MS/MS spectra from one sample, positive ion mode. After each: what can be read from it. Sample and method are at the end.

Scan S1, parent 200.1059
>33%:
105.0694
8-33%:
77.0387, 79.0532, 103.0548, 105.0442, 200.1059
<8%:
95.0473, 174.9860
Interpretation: Ion formula C13H14NO+; adduct and structure open. Confidence 0.99. Elutes at 141 s.
Peak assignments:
- 200.1059 precursor
- 105.0694 C8H9+ (loss of C5H5NO)
- 103.0548 C8H7+ (loss of C5H7NO)
- 79.0532 C6H7+
- 77.0387 C6H5+

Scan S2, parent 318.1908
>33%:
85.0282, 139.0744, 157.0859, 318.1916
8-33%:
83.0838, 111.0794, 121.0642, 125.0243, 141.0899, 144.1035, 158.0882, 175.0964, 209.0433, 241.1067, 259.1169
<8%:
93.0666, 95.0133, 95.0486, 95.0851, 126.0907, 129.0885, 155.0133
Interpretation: Ion formula C15H28NO6+; adduct and structure open. Confidence 1.00. Elutes at 148 s.
Peak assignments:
- 318.1916 precursor
- 259.1169 C12H19O6+ (loss of C3H9N)
- 241.1067 C12H17O5+ (loss of C3H11NO)
- 175.0964 C8H15O4+
- 157.0859 C8H13O3+
- 141.0899 C8H13O2+
- 139.0744 C8H11O2+
- 126.0907 C7H12NO+
- 121.0642 C8H9O+
- 111.0794 C7H11O+
- 95.0851 C7H11+
- 95.0486 C6H7O+
- 95.0133 C5H3O2+
- 85.0282 C4H5O2+

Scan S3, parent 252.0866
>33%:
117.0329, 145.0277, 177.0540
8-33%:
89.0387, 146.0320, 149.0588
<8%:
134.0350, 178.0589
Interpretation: Ion formula C12H14NO5+; adduct and structure open. Confidence 0.99. Elutes at 156 s.
Peak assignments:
- 177.0540 C10H9O3+ (loss of C2H5NO2)
- 149.0588 C9H9O2+
- 145.0277 C9H5O2+
- 117.0329 C8H5O+
- 89.0387 C7H5+

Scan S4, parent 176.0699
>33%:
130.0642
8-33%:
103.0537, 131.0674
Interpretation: Ion formula C10H10NO2+; adduct and structure open. Confidence 1.00. Elutes at 164 s.
Peak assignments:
- 130.0642 C9H8N+ (loss of CH2O2)
- 103.0537 C8H7+ (loss of C2H3NO2)

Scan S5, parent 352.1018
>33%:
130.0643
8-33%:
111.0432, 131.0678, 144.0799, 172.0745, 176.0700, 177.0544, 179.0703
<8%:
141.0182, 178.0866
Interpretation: Ion C16H18NO8+, likely [M+H]+ of C16H17NO8; structure open. Confidence 0.93. Elutes at 165 s.
Peak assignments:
- 179.0703 C10H11O3+
- 178.0866 C10H12NO2+
- 177.0544 C10H9O3+
- 176.0700 C10H10NO2+
- 172.0745 C11H10NO+
- 144.0799 C10H10N+
- 141.0182 C6H5O4+
- 130.0643 C9H8N+
- 111.0432 C6H7O2+
Possible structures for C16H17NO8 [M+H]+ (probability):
- O=C(O)Cc1cn(C2OC(C(=O)O)C(O)C(O)C2O)c2ccccc12 (in silico): 0.19
- Indolylacetylglucuronide, O=C(Cc1c[nH]c2ccccc12)OC1OC(C(=O)O)C(O)C(O)C1O: 0.04
- not listed: 0.77

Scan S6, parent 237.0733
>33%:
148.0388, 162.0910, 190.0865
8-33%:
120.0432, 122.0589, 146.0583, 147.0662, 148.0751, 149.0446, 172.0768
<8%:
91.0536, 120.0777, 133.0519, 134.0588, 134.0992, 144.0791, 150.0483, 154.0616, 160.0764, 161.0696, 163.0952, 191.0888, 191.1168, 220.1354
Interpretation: Unknown. Elutes at 168 s.

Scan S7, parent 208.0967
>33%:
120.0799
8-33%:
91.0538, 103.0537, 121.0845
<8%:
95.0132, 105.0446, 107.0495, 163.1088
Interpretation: Putatively N-acetylphenylalanine (C11H13NO3, [M+H]+): CC(=O)NC(Cc1ccccc1)C(=O)O No standard was run, so an isomer is possible. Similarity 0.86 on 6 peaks. Elutes at 171 s.
Peak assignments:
- 120.0799 C8H10N+ phenylalanine immonium
- 107.0495 C7H7O+
- 103.0537 C8H7+
- 91.0538 C7H7+ benzyl/tropylium

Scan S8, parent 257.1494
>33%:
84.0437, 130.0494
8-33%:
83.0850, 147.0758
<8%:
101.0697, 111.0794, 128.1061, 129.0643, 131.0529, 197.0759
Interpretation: Ion C12H21N2O4+, likely [M+H]+ of C12H20N2O4; structure open. Likely class: Carboxylic acids and derivatives. Confidence 0.72. Elutes at 173 s.
Peak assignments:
- 147.0758 C5H11N2O3+
- 130.0494 C5H8NO3+
- 129.0643 C5H9N2O2+
- 128.1061 C7H14NO+
- 111.0794 C7H11O+
- 101.0697 C4H9N2O+
- 84.0437 C4H6NO+
- 83.0850 C6H11+
Possible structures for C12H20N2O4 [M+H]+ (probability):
- N(2)-[(2E)-3-methylhex-2-enoyl]-glutamine, CCCC(C)=CC(=O)NC(CCC(N)=O)C(=O)O: 0.17
- 5-amino-2-(hept-2-enoylamino)-5-oxopentanoic acid, CCCCC=CC(=O)NC(CCC(N)=O)C(=O)O (in silico): 0.06
- not listed: 0.77

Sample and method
Sample origin: Homo sapiens
MS platform: maXis
Study design: Human urine from 10 individuals was aliquoted in biological triplicates and stored under five different conditions. The study compares how storage method affects the urine metabolome.
Run details: treatment: shipping simulation; material: urine
Data set: Urine Storage Study 5.16.22
MassIVE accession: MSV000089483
